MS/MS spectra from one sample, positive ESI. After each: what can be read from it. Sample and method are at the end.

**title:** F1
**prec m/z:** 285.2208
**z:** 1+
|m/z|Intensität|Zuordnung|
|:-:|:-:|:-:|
|91.054|4||
|93.070|64|C7H9+|
|105.070|3||
|116.968|4||
|119.086|1||
|121.101|100|C9H13+|
|123.080|2||
|135.080|2||
|145.101|1||
|150.956|2||
|161.132|1||
|171.117|1||
|173.132|2||
|175.148|1||
|191.143|2||
|193.002|1||
|193.158|1||
|215.143|2||
|217.158|1||
|229.158|2||
|285.221|58|C20H29O+ (precursor)|
END
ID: The ion is C20H29O+. Retention 3614 s.

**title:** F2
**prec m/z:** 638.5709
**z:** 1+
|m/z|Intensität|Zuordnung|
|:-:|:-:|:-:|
|95.085|4|C7H11+|
|97.101|2||
|107.086|1||
|109.101|3||
|111.117|1||
|121.101|4||
|123.117|1||
|135.117|3||
|149.132|1||
|163.148|1||
|247.242|2||
|265.252|5|C18H33O+|
|283.263|100|C18H35O2+|
|310.310|2||
|311.294|95|C20H39O2+|
|339.289|71|C21H39O3+|
|603.533|17|C39H71O4+ (H2O + NH3 lost)|
END
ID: Fragments are those of a diacylglycerol. Mass fits DG 18:1_18:1, C39H72O5, as [M+NH4]+. Retention 3622 s.

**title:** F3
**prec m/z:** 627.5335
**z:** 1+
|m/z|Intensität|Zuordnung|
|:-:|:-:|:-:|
|91.054|13|C7H7+|
|95.086|34|C7H11+|
|97.101|13|C7H13+|
|105.070|22|C8H9+|
|109.101|21|C8H13+|
|111.117|8|C8H15+|
|117.070|10|C9H9+|
|119.085|18|C9H11+|
|121.101|10|C9H13+|
|123.117|13|C9H15+|
|131.085|15|C10H11+|
|133.101|17|C10H13+|
|145.101|10|C11H13+|
|147.117|9|C11H15+|
|157.101|10|C12H13+|
|161.096|8|C11H13O+|
|161.132|8|C12H17+|
|171.117|9|C13H15+|
|185.132|9|C14H17+|
|189.163|10|C14H21+|
|203.179|15|C15H23+|
|243.211|8|C18H27+|
|267.268|8|C18H35O+|
|269.226|32|C20H29+|
|287.237|36|C20H31O+|
|341.305|80|C21H41O3+|
|395.315|10|C24H43O4+|
|627.534|100|C41H71O4+ (precursor)|
END
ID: C41H71O4+; most likely C41H72O5 as [M+H-H2O]+. No structure assigned. Retention 3634 s.

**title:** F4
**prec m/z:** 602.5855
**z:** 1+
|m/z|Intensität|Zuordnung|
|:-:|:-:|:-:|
|95.086|2||
|121.101|1||
|250.253|11|C17H32N+|
|262.253|100|C18H32N+|
|264.269|2||
|280.264|16|C18H34NO+|
|340.357|2||
END
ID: The ion is C40H76NO2+. Retention 3669 s.

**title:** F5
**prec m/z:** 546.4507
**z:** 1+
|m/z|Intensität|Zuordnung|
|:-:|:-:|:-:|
|95.086|4|C7H11+|
|100.112|100|C6H14N+|
|107.086|2||
|109.101|3||
|115.118|2||
|165.090|3||
|252.268|43|C17H34N+|
|350.758|2||
|461.960|2||
|528.482|2||
END
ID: Ion formula probably C34H60NO4+. Retention 3720 s.

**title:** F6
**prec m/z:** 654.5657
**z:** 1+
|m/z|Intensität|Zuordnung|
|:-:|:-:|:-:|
|93.070|2||
|95.086|16|C7H11+|
|97.101|8|C7H13+|
|107.085|2||
|109.101|12|C8H13+|
|111.117|5|C8H15+|
|121.101|9|C9H13+|
|123.117|7|C9H15+|
|125.132|2||
|135.117|9|C10H15+|
|137.133|4|C10H17+|
|145.085|2||
|149.132|4||
|151.148|3||
|163.148|2||
|211.205|5|C14H27O+|
|219.210|3||
|237.221|8|C16H29O+|
|239.237|7|C16H31O+|
|247.241|5|C18H31+|
|265.252|13|C18H33O+|
|355.284|60|C21H39O4+|
|381.300|100|C23H41O4+|
|383.315|39|C23H43O4+|
|409.331|40|C25H45O4+|
|521.458|3||
|549.487|50|C35H65O4+|
|577.518|11|C37H69O4+ (C2H7NO2 lost)|
END
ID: triacylglycerol; TG 36:1; C39H72O6; [M+NH4]+. Retention 3723 s.

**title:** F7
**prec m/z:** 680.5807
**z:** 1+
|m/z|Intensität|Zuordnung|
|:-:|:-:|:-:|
|93.070|2||
|95.086|13|C7H11+|
|97.101|7|C7H13+|
|99.081|2||
|107.086|2||
|109.101|8|C8H13+|
|111.117|6|C8H15+|
|121.101|10|C9H13+|
|123.117|5|C9H15+|
|135.117|11|C10H15+|
|137.132|4||
|149.132|5|C11H17+|
|151.148|2||
|163.148|3||
|165.164|2||
|219.210|3||
|237.221|11|C16H29O+|
|247.242|5|C18H31+|
|263.237|2||
|265.253|18|C18H33O+|
|381.300|100|C23H41O4+|
|383.316|12|C23H43O4+|
|407.314|2||
|409.331|74|C25H45O4+|
|435.346|13|C27H47O4+|
|547.471|10|C35H63O4+|
|575.503|45|C37H67O4+|
|603.533|5|C39H71O4+ (C2H7NO2 lost)|
END
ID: [M+NH4]+ of TG 38:2, C41H74O6 (rule-based lipid annotation). Retention 3743 s.

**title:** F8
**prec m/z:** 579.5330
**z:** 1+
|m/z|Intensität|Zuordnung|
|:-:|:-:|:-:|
|95.086|43|C7H11+|
|97.101|19|C7H13+|
|99.081|1||
|99.117|1||
|109.101|31|C8H13+|
|111.117|8|C8H15+|
|123.117|17|C9H15+|
|125.132|3|C9H17+|
|137.132|9|C10H17+|
|139.147|1||
|151.148|4|C11H19+|
|165.163|3|C12H21+|
|179.179|1||
|193.196|1||
|221.226|3|C16H29+|
|239.237|12|C16H31O+|
|249.257|2|C18H33+|
|267.268|8|C18H35O+|
|579.534|100|C37H71O4+ (precursor)|
END
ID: The ion is C37H71O4+. Retention 3745 s.

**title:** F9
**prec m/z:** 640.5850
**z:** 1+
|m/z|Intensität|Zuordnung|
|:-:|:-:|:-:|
|95.085|7|C7H11+|
|97.102|4|C7H13+|
|100.112|8|C6H14N+|
|109.100|6|C8H13+|
|111.860|3||
|121.100|4||
|175.108|3||
|184.074|6||
|193.770|3||
|261.276|3||
|264.269|10|C18H34N+|
|283.263|100|C18H35O2+|
|284.266|66||
|285.271|9||
|311.294|74|C20H39O2+|
|312.298|59||
|313.300|11||
|319.794|3||
|327.177|3||
|339.289|39|C21H39O3+|
|340.361|4||
|341.305|34|C21H41O3+|
|395.093|11||
|414.765|4||
|426.011|3||
|477.221|4||
|605.548|17|C39H73O4+ (H2O + NH3 lost)|
|622.612|18||
END
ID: DG 18:0_18:1, C39H74O5, [M+NH4]+; diacylglycerol by its class-specific fragments. Retention 3754 s.

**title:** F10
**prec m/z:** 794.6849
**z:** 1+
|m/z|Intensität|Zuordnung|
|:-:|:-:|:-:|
|184.074|7||
|252.269|14|C17H34N+|
|253.273|2||
|264.269|100|C18H34N+|
|265.273|12||
|266.285|1||
|282.280|13|C18H36NO+|
|283.283|2||
|368.390|3||
|602.625|1||
|614.625|2||
|616.641|5|C42H82NO+|
|617.644|2||
|632.636|3||
END
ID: C48H92NO7+; most likely C48H93NO8 as [M+H-H2O]+. No structure assigned. Retention 3760 s.

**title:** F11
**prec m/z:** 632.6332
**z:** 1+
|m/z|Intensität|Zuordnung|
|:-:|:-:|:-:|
|247.171|1||
|252.254|2||
|264.270|76|C18H34N+|
|265.172|6||
|266.294|2||
|282.291|9||
|293.296|2||
|368.426|5|C25H54N+|
|602.710|16||
|613.701|9||
|614.686|100||
|615.597|3||
END
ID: ceramide; Cer 18:1;O2/24:0; C42H83NO3; [M+H-H2O]+. Retention 3765 s.

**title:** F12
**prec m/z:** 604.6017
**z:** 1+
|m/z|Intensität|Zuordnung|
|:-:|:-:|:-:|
|252.269|13|C17H34N+|
|264.269|100|C18H34N+|
|282.279|20|C18H36NO+|
|340.357|2||
|586.592|1||
END
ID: Lipid: Cer 18:1;O2/22:0 (C40H79NO3, [M+H-H2O]+). Retention 3782 s.

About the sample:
Species: Mus musculus
Instrument: LTQ Orbitrap Velos
Sample: method: lipidomics LC-MS/MS positive mode, LTQ Orbitrap Velos; time: 2 days; material: lung
Dataset: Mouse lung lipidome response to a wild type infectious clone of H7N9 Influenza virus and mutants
